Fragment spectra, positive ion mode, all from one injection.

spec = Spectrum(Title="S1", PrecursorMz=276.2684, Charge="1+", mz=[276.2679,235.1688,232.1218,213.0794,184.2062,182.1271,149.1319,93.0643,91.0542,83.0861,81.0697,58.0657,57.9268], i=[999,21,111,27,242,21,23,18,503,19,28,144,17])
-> The ion is C19H34N+. Likely class: Benzene and substituted derivatives. Confidence 1.00. It comes off at 4.8 min.
Peaks:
  58.0657 C3H8N+
  81.0697 C6H9+ (loss of C13H25N)
  91.0542 C7H7+ (loss of C12H27N)
  149.1319 C11H17+ (loss of C8H17N)
  184.2062 C12H26N+ (loss of C7H8)
  276.2679 C19H34N+ precursor

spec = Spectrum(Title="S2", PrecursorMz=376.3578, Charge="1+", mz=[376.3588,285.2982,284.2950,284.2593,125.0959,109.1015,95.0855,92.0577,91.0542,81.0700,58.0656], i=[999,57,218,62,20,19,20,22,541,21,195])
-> Ion C25H46NO+, likely [M]+ of C25H46NO; structure open. Likely class: Benzene and substituted derivatives. Confidence 0.94. It comes off at 4.9 min.
Structure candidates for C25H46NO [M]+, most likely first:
  C[N+](C)(CCCCCCCCCCCCCCCCO)Cc1ccccc1 (in silico) 0.18
  something else 0.82
Peaks:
  58.0656 C3H8N+
  91.0542 C7H7+
  284.2950 C18H38NO+ (loss of C7H8)
  376.3588 C25H46NO+ precursor

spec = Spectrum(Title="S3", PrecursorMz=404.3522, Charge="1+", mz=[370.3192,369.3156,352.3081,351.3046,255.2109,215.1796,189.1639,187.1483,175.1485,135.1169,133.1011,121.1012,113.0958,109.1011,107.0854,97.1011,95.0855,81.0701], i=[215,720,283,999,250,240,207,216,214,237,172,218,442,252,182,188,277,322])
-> Best ion formula, uncertain: C26H46NO2+. Likely class: Steroids and steroid derivatives. Confidence 0.78. It comes off at 4.9 min.
Structure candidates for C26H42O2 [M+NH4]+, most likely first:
  CCC(=O)CCC(C)C1CCC2C3CC=C4CC(O)CCC4(C)C3CCC12C 0.35
  CC(C)C(=O)CCCC1CCC2C3CC=C4CC(O)CCC4(C)C3CCC12C 0.05
  CC(=O)CCC(C)C1CCC2C3CC=C4CC(C)(O)CCC4(C)C3CCC12C 0.05
  something else 0.55
Peaks:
  81.0701 C6H9+
  95.0855 C7H11+
  97.1011 C7H13+
  107.0854 C8H11+
  109.1011 C8H13+
  113.0958 C7H13O+
  121.1012 C9H13+
  133.1011 C10H13+
  135.1169 C10H15+
  175.1485 C13H19+
  187.1483 C14H19+
  189.1639 C14H21+
  215.1796 C16H23+ (loss of C10H23NO2)
  351.3046 C26H39+ (loss of 2 H2O + NH3)
  369.3156 C26H41O+ (loss of H2O + NH3)

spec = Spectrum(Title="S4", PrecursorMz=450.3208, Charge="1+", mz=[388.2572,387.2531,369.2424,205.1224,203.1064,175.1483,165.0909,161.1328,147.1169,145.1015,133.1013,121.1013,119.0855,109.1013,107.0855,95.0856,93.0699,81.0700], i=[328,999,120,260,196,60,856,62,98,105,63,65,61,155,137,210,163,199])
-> The ion is C26H44NO5+. Confidence 0.98. It comes off at 5.2 min.
Peaks:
  81.0700 C6H9+
  93.0699 C7H9+
  95.0856 C7H11+
  107.0855 C8H11+
  109.1013 C8H13+
  119.0855 C9H11+
  121.1013 C9H13+
  133.1013 C10H13+
  145.1015 C11H13+
  147.1169 C11H15+
  161.1328 C12H17+
  165.0909 C10H13O2+
  175.1483 C13H19+
  203.1064 C13H15O2+
  205.1224 C13H17O2+
  369.2424 C24H33O3+ (loss of C2H11NO2)
  387.2531 C24H35O4+ (loss of C2H9NO)

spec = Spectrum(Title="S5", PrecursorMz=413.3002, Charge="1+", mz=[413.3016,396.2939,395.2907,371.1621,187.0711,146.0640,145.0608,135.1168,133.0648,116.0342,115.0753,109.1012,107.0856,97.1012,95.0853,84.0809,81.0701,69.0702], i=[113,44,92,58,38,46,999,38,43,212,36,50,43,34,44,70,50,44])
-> The ion is C22H41N2O5+. This ion alone may not settle the call. Confidence 0.95. It comes off at 5.2 min.
Peaks:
  69.0702 C5H9+
  81.0701 C6H9+
  84.0809 C5H10N+
  95.0853 C7H11+
  107.0856 C8H11+
  109.1012 C8H13+
  116.0342 C4H6NO3+
  133.0648 C9H9O+
  145.0608 C5H9N2O3+
  395.2907 C22H39N2O4+ (loss of H2O)
  413.3016 C22H41N2O5+ precursor

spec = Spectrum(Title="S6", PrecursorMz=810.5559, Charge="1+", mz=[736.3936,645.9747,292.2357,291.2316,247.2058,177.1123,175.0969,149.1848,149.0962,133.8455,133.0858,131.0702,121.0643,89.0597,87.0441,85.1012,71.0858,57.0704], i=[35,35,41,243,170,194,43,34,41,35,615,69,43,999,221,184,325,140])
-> Ion C41H80NO14+, likely [M+NH4]+ of C41H76O14; structure open. Likely class: Phenol ethers. Confidence 0.93. It comes off at 5.4 min.
Structure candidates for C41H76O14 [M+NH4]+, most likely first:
  CCCCCCCCCc1ccc(OCCOCCOCCOCCOCCOCCOCCOCCOCCOCCOCCOCCOCCO)cc1 0.46
  CCCCCCC(C)(C)c1ccc(OCCOCCOCCOCCOCCOCCOCCOCCOCCOCCOCCOCCOCCO)cc1 0.07
  CCC(C)CCC(CC)c1ccc(OCCOCCOCCOCCOCCOCCOCCOCCOCCOCCOCCOCCOCCO)cc1 0.05
  CCCCCC(C)(CC)c1ccc(OCCOCCOCCOCCOCCOCCOCCOCCOCCOCCOCCOCCOCCO)cc1 0.04
  something else 0.38
Peaks:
  57.0704 C4H9+
  71.0858 C5H11+
  85.1012 C6H13+
  87.0441 C4H7O2+
  89.0597 C4H9O2+
  121.0643 C8H9O+
  131.0702 C6H11O3+
  133.0858 C6H13O3+
  149.0962 C10H13O+
  175.0969 C8H15O4+
  177.1123 C8H17O4+
  247.2058 C17H27O+
  291.2316 C19H31O2+

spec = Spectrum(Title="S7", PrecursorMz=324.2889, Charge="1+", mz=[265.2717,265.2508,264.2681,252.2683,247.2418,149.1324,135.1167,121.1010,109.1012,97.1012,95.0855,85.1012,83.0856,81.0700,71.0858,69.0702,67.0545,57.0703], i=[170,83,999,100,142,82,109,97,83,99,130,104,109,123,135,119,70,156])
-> The ion is C20H38NO2+. Likely class: Sphingolipids. Confidence 1.00. It comes off at 5.4 min.
Peaks:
  57.0703 C4H9+
  67.0545 C5H7+
  69.0702 C5H9+
  71.0858 C5H11+
  81.0700 C6H9+
  83.0856 C6H11+
  85.1012 C6H13+
  95.0855 C7H11+
  97.1012 C7H13+
  109.1012 C8H13+
  121.1010 C9H13+
  135.1167 C10H15+ (loss of C10H23NO2)
  149.1324 C11H17+ (loss of C9H21NO2)
  247.2418 C18H31+ (loss of C2H7NO2)
  252.2683 C17H34N+ (loss of C3H4O2)
  264.2681 C18H34N+ (loss of C2H4O2)

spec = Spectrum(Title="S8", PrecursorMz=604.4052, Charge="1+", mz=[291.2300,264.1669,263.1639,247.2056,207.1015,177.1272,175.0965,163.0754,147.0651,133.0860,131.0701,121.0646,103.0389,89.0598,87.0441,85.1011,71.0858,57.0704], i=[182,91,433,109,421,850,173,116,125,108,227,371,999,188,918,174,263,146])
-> Ion C31H58NO10+, likely [M+NH4]+ of C31H54O10; structure open. Confidence 0.98. It comes off at 5.4 min.
Peaks:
  57.0704 C4H9+
  71.0858 C5H11+
  85.1011 C6H13+
  87.0441 C4H7O2+
  89.0598 C4H9O2+
  103.0389 C4H7O3+
  121.0646 C8H9O+
  131.0701 C6H11O3+
  133.0860 C6H13O3+
  147.0651 C6H11O4+
  163.0754 C10H11O2+
  175.0965 C8H15O4+
  177.1272 C12H17O+
  207.1015 C12H15O3+
  247.2056 C17H27O+
  263.1639 C16H23O3+
  291.2300 C19H31O2+

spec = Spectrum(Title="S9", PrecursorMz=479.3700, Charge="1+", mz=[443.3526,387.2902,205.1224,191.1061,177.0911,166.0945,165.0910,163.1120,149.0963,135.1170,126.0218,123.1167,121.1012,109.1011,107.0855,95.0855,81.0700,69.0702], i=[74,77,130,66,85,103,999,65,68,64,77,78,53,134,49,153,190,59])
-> Ion C29H51O5+, likely [M+H]+ of C29H50O5; structure open. Likely class: Prenol lipids. Confidence 0.97. It comes off at 5.5 min.
Structure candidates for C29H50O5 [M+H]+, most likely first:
  Cc1c(C)c2c(c(C)c1O)CCC(C)(CCCC(C)CCCC(C)(O)CCC(O)C(C)(C)O)O2 0.30
  CCC(O)C(O)CCC(C)(O)CCCC(C)CCCC1(C)CCc2c(C)c(O)c(C)c(C)c2O1 0.06
  Cc1c(C)c2c(c(C)c1O)CCC(C)(CCCC(CO)CCCC(CO)CCCC(C)CO)O2 0.05
  something else 0.59
Peaks:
  69.0702 C5H9+
  81.0700 C6H9+
  95.0855 C7H11+
  107.0855 C8H11+
  109.1011 C8H13+
  121.1012 C9H13+
  123.1167 C9H15+
  135.1170 C10H15+
  149.0963 C10H13O+
  163.1120 C11H15O+
  165.0910 C10H13O2+
  177.0911 C11H13O2+
  191.1061 C12H15O2+
  205.1224 C13H17O2+
  443.3526 C29H47O3+ (loss of 2 H2O)

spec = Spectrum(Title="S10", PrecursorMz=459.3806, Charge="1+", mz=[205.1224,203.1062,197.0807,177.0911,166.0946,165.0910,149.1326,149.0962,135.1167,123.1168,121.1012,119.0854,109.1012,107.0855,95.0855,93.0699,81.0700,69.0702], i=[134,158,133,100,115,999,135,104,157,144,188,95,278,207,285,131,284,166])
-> Level 3: related to the [M+H-2H2O]+ ion of Protopanaxadiol, CC(C)=CCCC(C)(O)C1CCC2(C)C1C(O)CC1C3(C)CCC(O)C(C)(C)C3CCC12C, with +H2O2 (+34.0055 Da). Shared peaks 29, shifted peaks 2. Ion formula C30H51O3+. The scaffold is a hypothesis. It comes off at 5.6 min.
Peaks:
  69.0702 C5H9+
  81.0700 C6H9+
  93.0699 C7H9+
  95.0855 C7H11+
  107.0855 C8H11+
  109.1012 C8H13+
  119.0854 C9H11+
  121.1012 C9H13+
  123.1168 C9H15+
  135.1167 C10H15+
  149.1326 C11H17+
  165.0910 C10H13O2+
  205.1224 C13H17O2+

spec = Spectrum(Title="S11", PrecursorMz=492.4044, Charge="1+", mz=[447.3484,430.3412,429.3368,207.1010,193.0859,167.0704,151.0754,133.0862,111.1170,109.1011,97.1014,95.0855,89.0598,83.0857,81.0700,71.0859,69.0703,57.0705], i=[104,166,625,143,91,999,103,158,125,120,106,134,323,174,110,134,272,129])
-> The ion is C30H54NO4+. Confidence 0.93. It comes off at 5.8 min.
Peaks:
  57.0705 C4H9+
  69.0703 C5H9+
  71.0859 C5H11+
  81.0700 C6H9+
  83.0857 C6H11+
  95.0855 C7H11+
  97.1014 C7H13+
  109.1011 C8H13+
  111.1170 C8H15+
  151.0754 C9H11O2+
  167.0704 C9H11O3+
  193.0859 C11H13O3+
  207.1010 C12H15O3+
  429.3368 C28H45O3+ (loss of C2H9NO)
  447.3484 C28H47O4+ (loss of C2H7N)

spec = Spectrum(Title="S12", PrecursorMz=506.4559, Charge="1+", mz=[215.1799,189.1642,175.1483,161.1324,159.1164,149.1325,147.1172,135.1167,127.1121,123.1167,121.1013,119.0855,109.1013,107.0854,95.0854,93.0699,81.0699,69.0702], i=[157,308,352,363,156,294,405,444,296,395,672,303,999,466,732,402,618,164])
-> Ion C32H60NO3+, likely [M+NH4]+ of C32H56O3; structure open. Confidence 0.97. It comes off at 5.8 min.
Peaks:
  69.0702 C5H9+
  81.0699 C6H9+
  93.0699 C7H9+
  95.0854 C7H11+
  107.0854 C8H11+
  109.1013 C8H13+
  119.0855 C9H11+
  121.1013 C9H13+
  123.1167 C9H15+
  127.1121 C8H15O+
  135.1167 C10H15+
  147.1172 C11H15+
  149.1325 C11H17+
  159.1164 C12H15+
  161.1324 C12H17+
  175.1483 C13H19+
  189.1642 C14H21+
  215.1799 C16H23+

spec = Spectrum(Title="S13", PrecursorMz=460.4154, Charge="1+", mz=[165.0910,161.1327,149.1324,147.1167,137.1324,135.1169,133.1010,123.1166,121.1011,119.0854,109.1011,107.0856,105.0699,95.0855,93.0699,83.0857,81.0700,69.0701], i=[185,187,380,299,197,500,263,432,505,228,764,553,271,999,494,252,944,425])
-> Ion C30H54NO2+, likely [M+NH4]+ of C30H50O2; structure open. Likely class: Prenol lipids. Confidence 0.95. It comes off at 5.9 min.
Structure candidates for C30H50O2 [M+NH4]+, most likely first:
  diepoxysqualene, CC(=CCCC=C(C)CCC=C(C)CCC1OC1(C)C)CCC=C(C)CCC1OC1(C)C 0.20
  CC(=CCCC=C(C)CCC1OC1(C)C)CCC=C(C)CCC=C(C)CCC1OC1(C)C 0.03
  something else 0.77
Peaks:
  69.0701 C5H9+
  81.0700 C6H9+
  83.0857 C6H11+
  93.0699 C7H9+
  95.0855 C7H11+
  105.0699 C8H9+
  107.0856 C8H11+
  109.1011 C8H13+
  119.0854 C9H11+
  121.1011 C9H13+
  123.1166 C9H15+
  133.1010 C10H13+
  135.1169 C10H15+
  137.1324 C10H17+
  147.1167 C11H15+
  149.1324 C11H17+
  161.1327 C12H17+
  165.0910 C10H13O2+

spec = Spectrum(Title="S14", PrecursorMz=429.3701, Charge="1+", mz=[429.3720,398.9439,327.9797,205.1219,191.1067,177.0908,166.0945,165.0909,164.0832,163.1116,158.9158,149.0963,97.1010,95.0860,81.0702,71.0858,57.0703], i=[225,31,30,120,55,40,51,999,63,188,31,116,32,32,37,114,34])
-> The ion is C29H49O2+. Likely class: Prenol lipids. Confidence 0.98. It comes off at 6.8 min.
Structure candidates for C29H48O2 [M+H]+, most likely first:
  Cc1c(C)c2c(c(C)c1O)CCC(C)(C=CCC(C)CCCC(C)CCCC(C)C)O2 0.26
  something else 0.74
Peaks:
  71.0858 C5H11+
  149.0963 C10H13O+
  163.1116 C11H15O+
  165.0909 C10H13O2+
  177.0908 C11H13O2+
  191.1067 C12H15O2+
  205.1219 C13H17O2+
  429.3720 C29H49O2+ precursor

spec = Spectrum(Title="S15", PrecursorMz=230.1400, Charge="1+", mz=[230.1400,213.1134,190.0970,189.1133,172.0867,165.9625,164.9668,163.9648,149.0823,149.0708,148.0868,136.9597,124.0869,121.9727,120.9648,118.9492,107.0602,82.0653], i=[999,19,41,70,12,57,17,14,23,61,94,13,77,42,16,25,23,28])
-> The ion is C12H16N5+. Likely class: Diazines. Confidence 0.93. It comes off at 7.7 min.
Peaks:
  82.0653 C5H8N+ (loss of C7H8N4)
  107.0602 C6H7N2+ (loss of C6H9N3)
  124.0869 C6H10N3+ (loss of C6H6N2)
  148.0868 C8H10N3+ (loss of C4H6N2)
  149.0823 C7H9N4+ (loss of C5H7N)
  172.0867 C10H10N3+ (loss of C2H6N2)
  189.1133 C10H13N4+ (loss of C2H3N)
  213.1134 C12H13N4+ (loss of NH3)
  230.1400 C12H16N5+ precursor

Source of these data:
Organism or sample type: Mus musculus
Mass spectrometer: Q Exactive
Preparation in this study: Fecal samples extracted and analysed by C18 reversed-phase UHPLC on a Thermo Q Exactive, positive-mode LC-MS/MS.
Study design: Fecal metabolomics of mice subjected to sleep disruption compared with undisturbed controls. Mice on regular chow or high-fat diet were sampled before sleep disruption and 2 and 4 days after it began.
Strain: C57BL/6N
Material: feces
Medium: high-fat diet
Latitude and longitude as deposited: 42.06 N, 87.67 W
Treatment: control (no sleep disruption)
Time: before sleep disruption
Method: C18 RP UHPLC, Q Exactive, positive mode
Study: ONR MouseStudy
Tags: Sleep Disruption
MassIVE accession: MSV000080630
